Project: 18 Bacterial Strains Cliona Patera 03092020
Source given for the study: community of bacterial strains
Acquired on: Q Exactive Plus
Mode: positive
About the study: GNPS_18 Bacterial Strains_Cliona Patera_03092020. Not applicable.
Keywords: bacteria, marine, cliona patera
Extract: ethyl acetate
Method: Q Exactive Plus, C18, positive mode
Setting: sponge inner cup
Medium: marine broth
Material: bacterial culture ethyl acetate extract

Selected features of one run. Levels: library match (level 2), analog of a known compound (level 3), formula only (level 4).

{"id": "F1", "precursor_mz": 444.3680, "charge_state": "1+", "rt_s": 546, "ms2": [[67.0543, 22.9, "C5H7+"], [69.0700, 19.9, "C5H9+"], [81.0699, 32.0, "C6H9+"], [83.0491, 12.9, "C5H7O+"], [83.0855, 19.3, "C6H11+"], [93.0700, 17.4, "C7H9+"], [95.0857, 41.7, "C7H11+"], [97.1011, 14.7, "C7H13+"], [107.0854, 14.4, "C8H11+"], [109.1011, 25.4, "C8H13+"], [111.0440, 42.2, "C6H7O2+"], [121.1013, 16.9, "C9H13+"], [135.1169, 15.1, "C10H15+"], [307.2999, 20.2, "C21H39O+"], [335.2946, 31.6, "C22H39O2+"], [345.2789, 43.9, "C23H37O2+ (C2H13NO3 lost)"], [363.2895, 100.0, "C23H39O3+ (C2H11NO2 lost)"], [381.3000, 65.0, "C23H41O4+ (C2H9NO lost)"]]}
Interpretation: Ion C25H50NO5+, likely [M+NH4]+ of C25H46O5; structure open. Confidence 0.99.

{"id": "F2", "precursor_mz": 383.3520, "charge_state": "1+", "rt_s": 547, "ms2": [[55.0545, 48.9, "C4H7+"], [57.0702, 98.8, "C4H9+"], [67.0543, 49.5, "C5H7+"], [69.0700, 99.5, "C5H9+"], [71.0856, 40.3, "C5H11+"], [81.0699, 80.5, "C6H9+"], [83.0855, 89.6, "C6H11+"], [85.0648, 32.2, "C5H9O+"], [85.1012, 19.9, "C6H13+"], [93.0701, 26.6, "C7H9+"], [95.0856, 100.0, "C7H11+"], [97.1013, 97.7, "C7H13+"], [109.1011, 63.6, "C8H13+"], [111.1168, 42.2, "C8H15+"], [121.1012, 35.7, "C9H13+"], [123.1168, 30.1, "C9H15+"], [135.1167, 27.8, "C10H15+"], [347.2946, 27.2]]}
Interpretation: Ion formula C24H47O3+; adduct and structure open. Class: Fatty Acyls. Confidence 1.00.

{"id": "F3", "precursor_mz": 155.0815, "charge_state": "1+", "rt_s": 547, "ms2": [[67.0542, 1.1, "C5H7+ (C2H4N2O2 lost)"], [70.0652, 25.2, "C4H8N+ (C3H3NO2 lost)"], [72.9371, 12.6], [81.0698, 1.1, "C6H9+ (CH2N2O2 lost)"], [82.0651, 8.4, "C5H8N+ (C2H3NO2 lost)"], [85.0396, 1.5, "C3H5N2O+ (C4H6O lost)"], [90.9478, 4.0], [95.0855, 0.8], [98.0602, 8.0, "C5H8NO+ (C2H3NO lost)"], [98.9839, 0.8], [99.0919, 4.7, "C5H11N2+ (C2O2 lost)"], [109.1008, 1.1], [113.9637, 19.0], [114.0914, 3.5], [127.0865, 17.3, "C6H11N2O+ (CO lost)"], [131.9742, 9.8], [137.0706, 0.7], [155.0816, 100.0, "C7H11N2O2+ precursor"]]}
Interpretation: Ion formula C7H11N2O2+; adduct and structure open. Possibly formed in the source. Confidence 0.99.

{"id": "F4", "precursor_mz": 395.3521, "charge_state": "1+", "rt_s": 549, "ms2": [[55.0545, 23.5, "C4H7+"], [57.0702, 53.5, "C4H9+"], [67.0543, 42.4, "C5H7+"], [69.0699, 43.5, "C5H9+"], [71.0856, 25.6, "C5H11+"], [81.0699, 71.1, "C6H9+"], [83.0855, 40.3, "C6H11+"], [85.0648, 27.1, "C5H9O+"], [93.0700, 27.5, "C7H9+"], [95.0856, 74.1, "C7H11+"], [97.1013, 29.8, "C7H13+"], [107.0856, 27.8, "C8H11+"], [109.1011, 44.4, "C8H13+"], [121.1012, 44.2, "C9H13+"], [123.1167, 23.9, "C9H15+"], [135.1168, 30.5, "C10H15+"], [359.3312, 28.4, "C25H43O+ (2 H2O lost)"], [377.3413, 100.0, "C25H45O2+ (H2O lost)"]]}
Interpretation: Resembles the [M+H]+ spectrum of FA 22:1 (m/z 339.3258); the precursor differs by +C3H4O. Formula C25H46O3, [M+H]+. The formula is firmer than the structure.

{"id": "F5", "precursor_mz": 227.1390, "charge_state": "1+", "rt_s": 550, "ms2": [[68.0496, 9.9, "C4H6N+"], [69.0699, 2.4], [70.0652, 1.5], [72.0444, 3.7], [81.0698, 1.4], [83.0856, 1.4], [86.0601, 37.7, "C4H8NO+"], [86.0964, 60.8, "C5H12N+"], [95.0856, 1.4], [107.0855, 1.4], [109.1011, 1.5], [114.0550, 15.9, "C5H8NO2+"], [114.0913, 7.4, "C6H12NO+"], [136.1121, 5.7, "C9H14N+ (C2H5NO3 lost)"], [153.1387, 4.5, "C9H17N2+ (C2H2O3 lost)"], [181.1341, 4.0, "C10H17N2O+ (CH2O2 lost)"], [199.1441, 7.7, "C10H19N2O2+ (CO lost)"], [227.1394, 100.0, "C11H19N2O3+ precursor"]]}
Interpretation: Level 2: cyclo(L-Leu-L-4-Hyp) | C11H18N2O3 | [M+H]+ | C(C)(C)CC1NC(=O)C2CC(O)CN2C1=O Stereochemistry is not determined. (Organic acids and derivatives / Carboxylic acids and derivatives)

{"id": "F6", "precursor_mz": 383.3520, "charge_state": "1+", "rt_s": 553, "ms2": [[55.0545, 29.5, "C4H7+"], [57.0701, 34.6, "C4H9+"], [67.0543, 36.6, "C5H7+"], [69.0699, 49.3, "C5H9+"], [71.0492, 9.1, "C4H7O+"], [71.0855, 21.6, "C5H11+"], [81.0698, 80.9, "C6H9+"], [83.0855, 63.2, "C6H11+"], [85.1012, 12.0, "C6H13+"], [95.0856, 100.0, "C7H11+"], [97.1013, 54.3, "C7H13+"], [107.0855, 7.4, "C8H11+"], [109.1011, 65.7, "C8H13+"], [111.1167, 23.8, "C8H15+"], [121.1009, 9.8, "C9H13+"], [123.1168, 31.0, "C9H15+"], [137.1322, 12.8, "C10H17+"], [347.3306, 11.5, "C24H43O+ (2 H2O lost)"]]}
Interpretation: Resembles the [M+H]+ spectrum of FA 22:1 (m/z 339.3258); the precursor differs by +C2H4O. So [M+H]+ of C24H46O3.

{"id": "F7", "precursor_mz": 227.1390, "charge_state": "1+", "rt_s": 556, "ms2": [[57.0702, 1.9], [68.0496, 8.0, "C4H6N+"], [69.0699, 4.2], [72.0444, 3.1], [81.0698, 2.5], [86.0600, 33.9, "C4H8NO+"], [86.0964, 51.8, "C5H12N+"], [93.0701, 1.8], [95.0856, 3.6], [109.1013, 1.8], [113.0959, 1.9], [114.0549, 14.2, "C5H8NO2+"], [114.0913, 7.3, "C6H12NO+"], [136.1121, 4.4, "C9H14N+ (C2H5NO3 lost)"], [153.1387, 4.7, "C9H17N2+ (C2H2O3 lost)"], [181.1337, 4.0, "C10H17N2O+ (CH2O2 lost)"], [199.1441, 7.1, "C10H19N2O2+ (CO lost)"], [227.1393, 100.0, "C11H19N2O3+ precursor"]]}
Interpretation: Level 3: C11H18N2O3 | [M+H]+ | cyclo(L-Leu-L-4-Hyp) or isomer | CC(C)CC1NC(=O)C2CC(O)CN2C1=O

{"id": "F8", "precursor_mz": 425.3626, "charge_state": "1+", "rt_s": 557, "ms2": [[55.0545, 23.8, "C4H7+"], [57.0702, 54.4, "C4H9+"], [67.0543, 36.6, "C5H7+"], [69.0700, 51.1, "C5H9+"], [71.0856, 68.5, "C5H11+"], [81.0699, 84.2, "C6H9+"], [83.0855, 37.4, "C6H11+"], [85.1011, 31.3, "C6H13+"], [93.0700, 24.5, "C7H9+"], [95.0856, 68.9, "C7H11+"], [97.1013, 37.9, "C7H13+"], [107.0856, 19.8, "C8H11+"], [109.1011, 42.7, "C8H13+"], [121.1011, 30.2, "C9H13+"], [123.1167, 23.0, "C9H15+"], [135.1167, 22.3, "C10H15+"], [155.0703, 33.3], [375.3262, 100.0]]}
Interpretation: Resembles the [M+H]+ spectrum of MG 24:1 (m/z 441.3938); the precursor differs by -CH4. Formula C26H48O4, [M+H]+. The formula is firmer than the structure.

{"id": "F9", "precursor_mz": 397.3674, "charge_state": "1+", "rt_s": 560, "ms2": [[55.0545, 29.0, "C4H7+"], [57.0701, 41.9, "C4H9+"], [67.0543, 49.1, "C5H7+"], [69.0700, 72.4, "C5H9+"], [71.0856, 22.3, "C5H11+"], [81.0699, 79.9, "C6H9+"], [83.0855, 64.7, "C6H11+"], [93.0701, 16.2, "C7H9+"], [95.0856, 100.0, "C7H11+"], [97.1013, 62.2, "C7H13+"], [107.0857, 16.0, "C8H11+"], [109.1012, 68.5, "C8H13+"], [111.1167, 26.6, "C8H15+"], [121.1013, 19.0, "C9H13+"], [123.1168, 30.0, "C9H15+"], [135.1165, 19.1, "C10H15+"], [137.1324, 21.8, "C10H17+"], [149.1325, 14.0, "C11H17+"]]}
Interpretation: Ion formula C25H49O3+; adduct and structure open. Confidence 1.00.

{"id": "F10", "precursor_mz": 439.3782, "charge_state": "1+", "rt_s": 561, "ms2": [[55.0545, 29.3, "C4H7+"], [57.0701, 52.0, "C4H9+"], [67.0544, 42.5, "C5H7+"], [69.0700, 57.4, "C5H9+"], [71.0856, 41.9, "C5H11+"], [81.0699, 82.6, "C6H9+"], [83.0855, 54.8, "C6H11+"], [93.0700, 36.4, "C7H9+"], [95.0856, 96.0, "C7H11+"], [97.1012, 40.1, "C7H13+"], [107.0854, 21.2, "C8H11+"], [109.1012, 66.6, "C8H13+"], [121.1010, 29.3, "C9H13+"], [123.1168, 27.5, "C9H15+"], [135.1167, 25.5, "C10H15+"], [379.3569, 20.8], [389.3423, 37.5], [407.3518, 100.0]]}
Interpretation: Level 3: related to MG 24:1, with -H2 (-2.0157 Da). Likely C27H50O4, observed as [M+H]+. Reads as two fewer hydrogens (one more ring or double bond). The formula is firmer than the structure.

{"id": "F11", "precursor_mz": 227.1390, "charge_state": "1+", "rt_s": 562, "ms2": [[68.0496, 8.4, "C4H6N+"], [69.0699, 2.0], [70.0652, 1.4], [72.0444, 3.1, "C3H6NO+"], [80.0494, 1.1, "C5H6N+"], [86.0601, 30.4, "C4H8NO+"], [86.0964, 48.2, "C5H12N+"], [95.0856, 1.0], [114.0550, 13.3, "C5H8NO2+"], [114.0913, 7.1, "C6H12NO+"], [136.1120, 4.2, "C9H14N+ (C2H5NO3 lost)"], [143.0817, 1.3, "C6H11N2O2+ (C5H8O lost)"], [153.1387, 2.8, "C9H17N2+ (C2H2O3 lost)"], [170.0690, 1.2], [181.1338, 3.9, "C10H17N2O+ (CH2O2 lost)"], [199.1439, 7.9, "C10H19N2O2+ (CO lost)"], [227.1394, 100.0, "C11H19N2O3+ precursor"]]}
Interpretation: Level 2: cyclo(L-Leu-L-4-Hyp) | C11H18N2O3 | [M+H]+ | CC(C)CC1NC(=O)C2CC(O)CN2C1=O A positional isomer or stereoisomer could give the same spectrum. Compound class: Organic acids and derivatives > Carboxylic acids and derivatives.

{"id": "F12", "precursor_mz": 399.3468, "charge_state": "1+", "rt_s": 567, "ms2": [[55.0545, 34.3, "C4H7+"], [57.0702, 51.3, "C4H9+"], [67.0544, 52.7, "C5H7+"], [69.0700, 71.7, "C5H9+"], [71.0856, 43.1, "C5H11+"], [81.0699, 100.0, "C6H9+"], [83.0856, 61.6, "C6H11+"], [93.0702, 31.5, "C7H9+"], [95.0856, 97.7, "C7H11+"], [97.1013, 58.0, "C7H13+"], [109.1012, 62.5, "C8H13+"], [121.1011, 47.9, "C9H13+"], [123.1167, 28.6, "C9H15+"], [135.1167, 43.8, "C10H15+"], [149.1327, 32.0, "C11H17+"], [303.3051, 30.8, "C22H39+ (C2H8O4 lost)"], [321.3156, 26.4, "C22H41O+ (C2H6O3 lost)"], [349.3103, 53.9, "C23H41O2+ (CH6O2 lost)"]]}
Interpretation: Ion C24H47O4+, likely [M+H]+ of C24H46O4; structure open. Confidence 0.96.
Candidates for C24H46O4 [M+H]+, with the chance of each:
Tetracosanedioic acid, O=C(O)CCCCCCCCCCCCCCCCCCCCCCC(=O)O 50%
other 50%

{"id": "F13", "precursor_mz": 425.3624, "charge_state": "1+", "rt_s": 570, "ms2": [[55.0546, 13.3, "C4H7+"], [57.0702, 28.8, "C4H9+"], [67.0544, 16.1, "C5H7+"], [69.0700, 24.0, "C5H9+"], [71.0856, 31.5, "C5H11+"], [81.0699, 41.4, "C6H9+"], [83.0856, 19.3, "C6H11+"], [85.1012, 16.1, "C6H13+"], [93.0701, 14.8, "C7H9+"], [95.0857, 31.7, "C7H11+"], [97.1013, 19.5, "C7H13+"], [107.0856, 13.5, "C8H11+"], [109.1012, 20.6, "C8H13+"], [121.1011, 13.6, "C9H13+"], [135.1165, 12.0, "C10H15+"], [155.0704, 15.2], [347.3310, 32.8], [375.3262, 100.0]]}
Interpretation: Level 3: related to MG 24:1, with -CH4 (-16.0313 Da). Ion C26H49O4+, neutral C26H48O4. Treat the relationship as a lead only.

{"id": "F14", "precursor_mz": 227.1390, "charge_state": "1+", "rt_s": 571, "ms2": [[68.0496, 8.9, "C4H6N+"], [69.0700, 1.7], [70.0652, 1.4], [72.0444, 3.8, "C3H6NO+"], [86.0601, 32.7, "C4H8NO+"], [86.0965, 52.6, "C5H12N+"], [114.0550, 14.2, "C5H8NO2+"], [114.0913, 6.5, "C6H12NO+"], [136.1120, 4.2, "C9H14N+ (C2H5NO3 lost)"], [143.0817, 1.3, "C6H11N2O2+ (C5H8O lost)"], [153.1390, 3.5, "C9H17N2+ (C2H2O3 lost)"], [181.1336, 4.3, "C10H17N2O+ (CH2O2 lost)"], [199.1442, 7.4, "C10H19N2O2+ (CO lost)"], [227.1394, 100.0, "C11H19N2O3+ precursor"]]}
Interpretation: Neutral formula C11H18N2O3 ([M+H]+); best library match cyclo(L-Leu-L-4-Hyp), SMILES CC(C)CC1NC(=O)C2CC(O)CN2C1=O. Isomers are not excluded. (Carboxylic acids and derivatives)

{"id": "F15", "precursor_mz": 367.3573, "charge_state": "1+", "rt_s": 572, "ms2": [[55.0545, 29.1, "C4H7+"], [57.0702, 27.7, "C4H9+"], [67.0544, 18.5, "C5H7+"], [69.0700, 51.0, "C5H9+"], [71.0492, 7.2, "C4H7O+"], [71.0856, 18.1, "C5H11+"], [81.0699, 38.0, "C6H9+"], [83.0855, 42.7, "C6H11+"], [85.0648, 7.5, "C5H9O+"], [93.0700, 7.5, "C7H9+"], [95.0856, 42.4, "C7H11+"], [97.1013, 30.7, "C7H13+"], [109.1012, 27.4, "C8H13+"], [111.1168, 12.7, "C8H15+"], [121.1014, 8.1, "C9H13+"], [123.1168, 14.3, "C9H15+"], [135.1168, 8.3, "C10H15+"], [367.3574, 100.0, "C24H47O2+ precursor"]]}
Interpretation: Level 3: related to FA 22:1, with +C2H4 (+28.0313 Da). Ion C24H47O2+, neutral C24H46O2. Likely change: C2H4 more (chain two carbons longer, or two methyls).

{"id": "F16", "precursor_mz": 413.3624, "charge_state": "1+", "rt_s": 573, "ms2": [[55.0545, 17.9, "C4H7+"], [57.0701, 19.4, "C4H9+"], [67.0543, 57.7, "C5H7+"], [69.0699, 33.8, "C5H9+"], [81.0699, 92.0, "C6H9+"], [83.0855, 35.9, "C6H11+"], [93.0701, 15.9, "C7H9+"], [95.0856, 100.0, "C7H11+"], [97.1013, 27.6, "C7H13+"], [109.1011, 63.0, "C8H13+"], [111.1169, 13.4, "C8H15+"], [121.1012, 21.7, "C9H13+"], [123.1168, 29.4, "C9H15+"], [135.1169, 19.0, "C10H15+"], [137.1326, 16.5, "C10H17+"], [149.1326, 12.0, "C11H17+"], [345.3170, 14.7], [363.3257, 37.8, "C24H43O2+ (CH6O2 lost)"]]}
Interpretation: Ion C25H49O4+, likely [M+H]+ of C25H48O4; structure open. Class: Fatty Acyls. Confidence 0.95.
Candidates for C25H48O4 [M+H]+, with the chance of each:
Pentacosanedioic acid, O=C(O)CCCCCCCCCCCCCCCCCCCCCCCC(=O)O 44%
2,2,4-tri(propan-2-yl)hexadecanedioic acid, CC(C)C(CCCCCCCCCCCC(=O)O)CC(C(=O)O)(C(C)C)C(C)C 3%
other 53%

{"id": "F17", "precursor_mz": 227.1390, "charge_state": "1+", "rt_s": 577, "ms2": [[68.0496, 7.5, "C4H6N+"], [69.0699, 1.6], [70.0652, 1.1], [72.0445, 2.3], [86.0601, 28.8, "C4H8NO+"], [86.0965, 47.1, "C5H12N+"], [93.0702, 1.1], [95.0857, 1.1], [114.0550, 12.8, "C5H8NO2+"], [114.0914, 6.0, "C6H12NO+"], [136.1121, 4.8, "C9H14N+ (C2H5NO3 lost)"], [153.1387, 3.3, "C9H17N2+ (C2H2O3 lost)"], [181.1336, 3.6, "C10H17N2O+ (CH2O2 lost)"], [199.1440, 6.7, "C10H19N2O2+ (CO lost)"], [227.1394, 100.0, "C11H19N2O3+ precursor"]]}
Interpretation: Putatively cyclo(L-Leu-L-4-Hyp) (C11H18N2O3, [M+H]+): CC(C)CC1NC(=O)C2CC(O)CN2C1=O Stereochemistry is not determined.

{"id": "F18", "precursor_mz": 367.3571, "charge_state": "1+", "rt_s": 578, "ms2": [[55.0546, 31.7, "C4H7+"], [57.0702, 20.8, "C4H9+"], [67.0544, 20.3, "C5H7+"], [69.0700, 47.3, "C5H9+"], [71.0492, 6.7, "C4H7O+"], [71.0857, 13.2, "C5H11+"], [81.0699, 36.5, "C6H9+"], [83.0856, 41.4, "C6H11+"], [85.1012, 8.3, "C6H13+"], [93.0699, 7.0, "C7H9+"], [95.0857, 49.9, "C7H11+"], [97.1013, 34.1, "C7H13+"], [109.1013, 30.6, "C8H13+"], [111.1169, 13.7, "C8H15+"], [121.1011, 8.1, "C9H13+"], [123.1168, 15.7, "C9H15+"], [135.1169, 7.7, "C10H15+"], [367.3577, 100.0, "C24H47O2+ precursor"]]}
Interpretation: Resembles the [M+H]+ spectrum of FA 22:1 (m/z 339.3258); the precursor differs by +C2H4. Formula C24H46O2, [M+H]+. Most simply C2H4 more (chain two carbons longer, or two methyls), position undetermined.

{"id": "F19", "precursor_mz": 383.3520, "charge_state": "1+", "rt_s": 578, "ms2": [[55.0546, 32.9, "C4H7+"], [57.0702, 58.8, "C4H9+"], [67.0544, 48.6, "C5H7+"], [69.0700, 72.7, "C5H9+"], [71.0856, 30.8, "C5H11+"], [81.0699, 79.0, "C6H9+"], [83.0856, 64.5, "C6H11+"], [85.1013, 16.7, "C6H13+"], [95.0857, 100.0, "C7H11+"], [97.1014, 64.6, "C7H13+"], [107.0856, 14.7, "C8H11+"], [109.1012, 58.7, "C8H13+"], [111.1169, 30.3, "C8H15+"], [121.1013, 17.1, "C9H13+"], [123.1169, 30.2, "C9H15+"], [135.1169, 16.4, "C10H15+"], [137.1327, 17.7, "C10H17+"], [333.3159, 19.4, "C23H41O+ (CH6O2 lost)"]]}
Interpretation: Ion formula C24H47O3+; adduct and structure open. Class: Fatty Acyls. Confidence 1.00.

{"id": "F20", "precursor_mz": 411.3832, "charge_state": "1+", "rt_s": 580, "ms2": [[55.0546, 33.6, "C4H7+"], [57.0702, 45.5, "C4H9+"], [67.0543, 41.8, "C5H7+"], [69.0700, 68.0, "C5H9+"], [71.0856, 30.0, "C5H11+"], [81.0699, 81.4, "C6H9+"], [83.0856, 70.3, "C6H11+"], [85.1012, 14.7, "C6H13+"], [93.0702, 15.0, "C7H9+"], [95.0857, 100.0, "C7H11+"], [97.1013, 59.9, "C7H13+"], [107.0857, 17.5, "C8H11+"], [109.1012, 63.3, "C8H13+"], [111.1168, 26.3, "C8H15+"], [121.1012, 19.3, "C9H13+"], [123.1168, 33.9, "C9H15+"], [135.1167, 19.2, "C10H15+"], [137.1322, 15.9, "C10H17+"]]}
Interpretation: Ion formula C26H51O3+; adduct and structure open. Confidence 0.99.

{"id": "F21", "precursor_mz": 381.3727, "charge_state": "1+", "rt_s": 581, "ms2": [[55.0545, 51.2, "C4H7+"], [57.0702, 81.2, "C4H9+"], [67.0543, 38.1, "C5H7+"], [69.0699, 93.7, "C5H9+"], [71.0856, 52.7, "C5H11+"], [81.0699, 78.2, "C6H9+"], [83.0855, 83.5, "C6H11+"], [85.0648, 28.3, "C5H9O+"], [85.1012, 29.8, "C6H13+"], [93.0700, 20.1, "C7H9+"], [95.0856, 100.0, "C7H11+"], [97.1013, 64.1, "C7H13+"], [109.1012, 61.2, "C8H13+"], [111.1167, 30.7, "C8H15+"], [123.1168, 35.5, "C9H15+"], [135.1165, 21.1, "C10H15+"], [137.1324, 22.8, "C10H17+"], [381.3739, 67.2, "C25H49O2+ precursor"]]}
Interpretation: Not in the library, but it fragments like FA 22:1 offset by +42.0470 = +C3H6. Formula C25H48O2, [M+H]+. Suggests C3H6 more (longer chain).

{"id": "F22", "precursor_mz": 227.1389, "charge_state": "1+", "rt_s": 582, "ms2": [[57.0701, 1.1], [68.0495, 7.9, "C4H6N+"], [68.0592, 2.1], [69.0700, 1.9], [70.0651, 1.6], [72.0444, 3.2], [80.0493, 1.2], [86.0600, 33.1, "C4H8NO+"], [86.0964, 52.6, "C5H12N+"], [114.0549, 13.9, "C5H8NO2+"], [114.0912, 7.1, "C6H12NO+"], [136.1121, 5.4, "C9H14N+ (C2H5NO3 lost)"], [143.0816, 1.4, "C6H11N2O2+ (C5H8O lost)"], [153.1391, 3.9, "C9H17N2+ (C2H2O3 lost)"], [181.1335, 3.7, "C10H17N2O+ (CH2O2 lost)"], [199.1440, 7.7, "C10H19N2O2+ (CO lost)"], [227.1393, 100.0, "C11H19N2O3+ precursor"]]}
Interpretation: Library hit: cyclo(L-Leu-L-4-Hyp); C11H18N2O3; [M+H]+; CC(C)CC1NC(=O)C2CC(O)CN2C1=O. A positional isomer or stereoisomer could give the same spectrum.

{"id": "F23", "precursor_mz": 176.0916, "charge_state": "1+", "rt_s": 583, "ms2": [[56.0498, 7.4, "C3H6N+"], [57.0337, 5.6, "C3H5O+"], [58.0654, 3.6], [104.0707, 35.8, "C4H10NO2+ (C3H4O2 lost)"], [118.0650, 3.7], [128.0704, 2.2], [130.0651, 7.8], [130.0862, 2.6], [148.0969, 100.0, "C6H14NO3+ (CO lost)"], [149.0237, 2.1], [158.0609, 4.5], [158.0812, 9.9, "C7H12NO3+ (H2O lost)"], [176.0932, 14.3, "C7H14NO4+ precursor"]]}
Interpretation: Ion C7H14NO4+, likely [M+H]+ of C7H13NO4; structure open. Class: Carboxylic acids and derivatives. Confidence 0.80.
Candidates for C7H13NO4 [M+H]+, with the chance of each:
O=C1OCCC1NCC(O)CO (in silico) 6%
O=C1OCCC1NC(CO)CO (in silico) 5%
5,5-bis(hydroxymethyl)-3-methylmorpholin-2-one, CC1NC(CO)(CO)COC1=O 4%
other 85%

{"id": "F24", "precursor_mz": 439.3781, "charge_state": "1+", "rt_s": 585, "ms2": [[55.0545, 12.6, "C4H7+"], [57.0701, 19.9, "C4H9+"], [67.0543, 18.4, "C5H7+"], [69.0699, 22.7, "C5H9+"], [71.0856, 11.4, "C5H11+"], [81.0699, 30.4, "C6H9+"], [83.0855, 19.1, "C6H11+"], [93.0700, 14.1, "C7H9+"], [95.0856, 34.6, "C7H11+"], [97.1013, 16.9, "C7H13+"], [107.0855, 12.4, "C8H11+"], [109.1011, 20.7, "C8H13+"], [111.1169, 7.6, "C8H15+"], [121.1012, 14.7, "C9H13+"], [123.1166, 9.8, "C9H15+"], [135.1168, 11.7, "C10H15+"], [361.3469, 29.5], [389.3415, 100.0]]}
Interpretation: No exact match. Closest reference: MG 24:1 ([M+H]+ 441.3938), shifted by -2.0157 (-H2). That gives C27H50O4 ([M+H]+). The formula is firmer than the structure.

{"id": "F25", "precursor_mz": 419.3155, "charge_state": "1+", "rt_s": 586, "ms2": [[55.0545, 3.4], [57.0701, 47.2, "C4H9+"], [67.0543, 4.1, "C5H7+"], [69.0700, 4.1, "C5H9+"], [71.0856, 88.8, "C5H11+"], [81.0699, 6.0, "C6H9+"], [83.0856, 2.5], [85.1012, 49.4, "C6H13+"], [93.0700, 2.8], [95.0855, 5.6, "C7H11+"], [97.1012, 2.1], [107.0855, 2.0], [109.1011, 3.5], [123.1168, 2.4], [127.1483, 2.0], [135.1165, 2.1], [149.0235, 100.0, "C8H5O3+"], [167.0339, 3.4]]}
Interpretation: C26H43O4+ fits the precursor and fragments; [M+H]+ of C26H42O4. Structure not assigned.

{"id": "F26", "precursor_mz": 425.3619, "charge_state": "1+", "rt_s": 586, "ms2": [[55.0545, 22.4, "C4H7+"], [57.0701, 41.4, "C4H9+"], [67.0543, 39.9, "C5H7+"], [69.0699, 42.4, "C5H9+"], [71.0855, 39.8, "C5H11+"], [79.0541, 19.7, "C6H7+"], [81.0698, 75.2, "C6H9+"], [83.0854, 40.8, "C6H11+"], [85.1012, 19.6, "C6H13+"], [93.0700, 29.5, "C7H9+"], [95.0856, 65.1, "C7H11+"], [97.1013, 30.1, "C7H13+"], [107.0855, 22.4, "C8H11+"], [109.1011, 34.8, "C8H13+"], [121.1011, 44.9, "C9H13+"], [135.1167, 32.2, "C10H15+"], [375.3257, 65.7], [425.3597, 100.0, "C26H49O4+ precursor"]]}
Interpretation: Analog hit: MG 24:1 | [M+H]+ | delta -16.0313 | -CH4. So [M+H]+ of C26H48O4. The link is tentative.

{"id": "F27", "precursor_mz": 467.4093, "charge_state": "1+", "rt_s": 586, "ms2": [[55.0545, 35.1, "C4H7+"], [57.0701, 37.9, "C4H9+"], [67.0543, 61.9, "C5H7+"], [69.0699, 62.2, "C5H9+"], [81.0699, 90.6, "C6H9+"], [83.0855, 52.5, "C6H11+"], [93.0700, 43.8, "C7H9+"], [95.0856, 100.0, "C7H11+"], [97.1012, 41.9, "C7H13+"], [107.0854, 30.5, "C8H11+"], [109.1011, 63.5, "C8H13+"], [121.1011, 43.1, "C9H13+"], [123.1168, 25.6, "C9H15+"], [135.1168, 40.0, "C10H15+"], [149.1325, 25.3, "C11H17+"], [403.3528, 64.3], [431.3882, 74.7], [435.3820, 30.9]]}
Interpretation: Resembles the [M+H]+ spectrum of MG 24:1 (m/z 441.3938); the precursor differs by +C2H2. Formula C29H54O4, [M+H]+. Treat the relationship as a lead only.

{"id": "F28", "precursor_mz": 381.3728, "charge_state": "1+", "rt_s": 587, "ms2": [[55.0545, 28.8, "C4H7+"], [57.0701, 43.7, "C4H9+"], [67.0543, 25.6, "C5H7+"], [69.0699, 58.5, "C5H9+"], [71.0856, 19.3, "C5H11+"], [81.0699, 46.9, "C6H9+"], [83.0855, 49.8, "C6H11+"], [85.0648, 19.6, "C5H9O+"], [85.1012, 11.1, "C6H13+"], [95.0856, 54.8, "C7H11+"], [97.1013, 33.3, "C7H13+"], [109.1011, 37.4, "C8H13+"], [111.1167, 15.2, "C8H15+"], [121.1011, 15.3, "C9H13+"], [123.1167, 17.4, "C9H15+"], [135.1168, 12.3, "C10H15+"], [137.1323, 10.6, "C10H17+"], [381.3730, 100.0, "C25H49O2+ precursor"]]}
Interpretation: Ion formula C25H49O2+; adduct and structure open. Confidence 1.00.

{"id": "F29", "precursor_mz": 397.3312, "charge_state": "1+", "rt_s": 587, "ms2": [[55.0545, 2.7, "C4H7+"], [57.0701, 34.2, "C4H9+"], [67.0544, 3.0, "C5H7+"], [69.0699, 5.8], [71.0855, 43.3, "C5H11+"], [79.0540, 2.2], [81.0698, 68.8, "C6H9+"], [83.0854, 4.1, "C6H11+"], [95.0856, 6.7], [97.1013, 4.4, "C7H13+"], [109.0647, 27.5, "C7H9O+"], [109.1011, 4.6], [111.1167, 2.3], [123.1166, 2.6], [127.0753, 22.5, "C7H11O2+"], [155.0703, 100.0, "C8H11O3+"], [173.0809, 7.5], [196.0968, 2.7]]}
Interpretation: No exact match. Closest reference: Bis(2-ethylhexyl) nonanedioate, CCCCC(CC)COC(=O)CCCCCCCC(=O)OCC(CC)CCCC ([M+H]+ 413.3625), shifted by -16.0313 (-CH4). So [M+H]+ of C24H44O4. The scaffold is a hypothesis.
